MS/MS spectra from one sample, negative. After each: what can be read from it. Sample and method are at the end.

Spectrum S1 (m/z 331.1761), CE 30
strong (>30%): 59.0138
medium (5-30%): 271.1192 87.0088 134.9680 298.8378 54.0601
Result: Ion formula C16H27O7-; adduct and structure open. (p = 0.98). RT 1199 s.
Fragment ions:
- 271.1192 C13H19O6- (loss of C3H8O)
- 87.0088 C3H3O3-
- 59.0138 C2H3O2-

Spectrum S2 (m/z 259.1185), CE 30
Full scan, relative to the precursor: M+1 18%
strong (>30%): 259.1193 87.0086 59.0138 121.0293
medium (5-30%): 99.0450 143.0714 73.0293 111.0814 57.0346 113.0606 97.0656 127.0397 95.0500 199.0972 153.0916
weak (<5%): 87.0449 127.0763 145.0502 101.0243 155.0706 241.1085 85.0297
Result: Ion formula C12H19O6-; adduct and structure open. (p = 0.99). RT 1200 s.
Fragment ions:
- 259.1193 precursor
- 241.1085 C12H17O5- (loss of H2O)
- 199.0972 C10H15O4- (loss of C2H4O2)
- 155.0706 C8H11O3-
- 153.0916 C9H13O2-
- 145.0502 C6H9O4-
- 143.0714 C7H11O3-
- 127.0763 C7H11O2-
- 127.0397 C6H7O3-
- 121.0293 C7H5O2-
- 113.0606 C6H9O2-
- 111.0814 C7H11O-
- 101.0243 C4H5O3-
- 99.0450 C5H7O2-
- 97.0656 C6H9O-
- 95.0500 C6H7O-
- 87.0449 C4H7O2-
- 87.0086 C3H3O3-
- 85.0297 C4H5O2-
- 73.0293 C3H5O2-
- 59.0138 C2H3O2-
- 57.0346 C3H5O-

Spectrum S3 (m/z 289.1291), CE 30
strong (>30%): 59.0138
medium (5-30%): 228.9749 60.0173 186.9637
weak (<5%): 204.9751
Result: Ion formula C13H21O7-; adduct and structure open. Another ion of the same compound would help confirm this. (p = 0.93). RT 1200 s.
Fragment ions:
- 59.0138 C2H3O2-

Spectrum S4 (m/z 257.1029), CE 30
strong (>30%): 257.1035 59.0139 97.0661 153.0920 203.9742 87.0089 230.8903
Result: Ion formula C12H17O6-; adduct and structure open. (p = 0.91). RT 1199 s.
Structure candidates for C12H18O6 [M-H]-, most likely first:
- 3,5-diacetyloxy-4-methylcyclohexane-1-carboxylic acid, CC(=O)OC1CC(C(=O)O)CC(OC(C)=O)C1C (0.16)
- something else (0.84)
Fragment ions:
- 257.1035 precursor
- 153.0920 C9H13O2-
- 97.0661 C6H9O-
- 87.0089 C3H3O3-
- 59.0139 C2H3O2-

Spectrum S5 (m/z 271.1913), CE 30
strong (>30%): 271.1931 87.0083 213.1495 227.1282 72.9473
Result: Ion formula C15H27O4-; adduct and structure open. (p = 0.97). RT 1198 s.
Fragment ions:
- 271.1931 precursor
- 227.1282 C12H19O4- (loss of C3H8)
- 213.1495 C12H21O3- (loss of C3H6O)
- 87.0083 C3H3O3-

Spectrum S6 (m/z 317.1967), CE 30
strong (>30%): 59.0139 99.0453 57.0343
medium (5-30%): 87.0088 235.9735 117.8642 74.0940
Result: Ion formula C16H29O6-; adduct and structure open. (p = 0.98). RT 1200 s.
Fragment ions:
- 99.0453 C5H7O2-
- 87.0088 C3H3O3-
- 59.0139 C2H3O2-
- 57.0343 C3H5O-

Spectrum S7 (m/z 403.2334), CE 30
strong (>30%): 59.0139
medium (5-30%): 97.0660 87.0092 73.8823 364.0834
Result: Ion formula C20H35O8-; adduct and structure open. (p = 0.98). RT 1200 s.
Fragment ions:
- 97.0660 C6H9O-
- 87.0092 C3H3O3-
- 59.0139 C2H3O2-

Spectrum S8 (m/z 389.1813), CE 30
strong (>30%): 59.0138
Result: Ion formula C18H29O9-; adduct and structure open. (p = 0.90). RT 1201 s.
Fragment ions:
- 59.0138 C2H3O2-

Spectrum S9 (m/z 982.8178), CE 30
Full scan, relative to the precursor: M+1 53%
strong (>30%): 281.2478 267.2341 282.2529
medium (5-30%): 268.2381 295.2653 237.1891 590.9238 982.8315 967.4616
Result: Unknown. RT 1199 s.

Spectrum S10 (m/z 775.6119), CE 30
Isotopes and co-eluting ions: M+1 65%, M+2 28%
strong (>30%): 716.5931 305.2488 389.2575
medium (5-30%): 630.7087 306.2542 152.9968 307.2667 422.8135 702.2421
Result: No annotation. RT 1199 s.

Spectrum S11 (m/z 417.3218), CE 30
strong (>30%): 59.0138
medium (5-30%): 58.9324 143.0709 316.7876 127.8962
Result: Ion formula C23H45O6-; adduct and structure open. (p = 0.97). RT 1200 s.
Fragment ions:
- 143.0709 C7H11O3-
- 59.0138 C2H3O2-

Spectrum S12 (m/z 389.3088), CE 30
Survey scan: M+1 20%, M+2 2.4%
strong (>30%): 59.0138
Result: Best formula C22H46O3S as [M-H]-; not identified further. RT 1199 s.
Fragment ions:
- 59.0138 C2H3O2-

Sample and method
Mass spectrometer: Thermo Orbitrap ID-X Tribrid
Preparation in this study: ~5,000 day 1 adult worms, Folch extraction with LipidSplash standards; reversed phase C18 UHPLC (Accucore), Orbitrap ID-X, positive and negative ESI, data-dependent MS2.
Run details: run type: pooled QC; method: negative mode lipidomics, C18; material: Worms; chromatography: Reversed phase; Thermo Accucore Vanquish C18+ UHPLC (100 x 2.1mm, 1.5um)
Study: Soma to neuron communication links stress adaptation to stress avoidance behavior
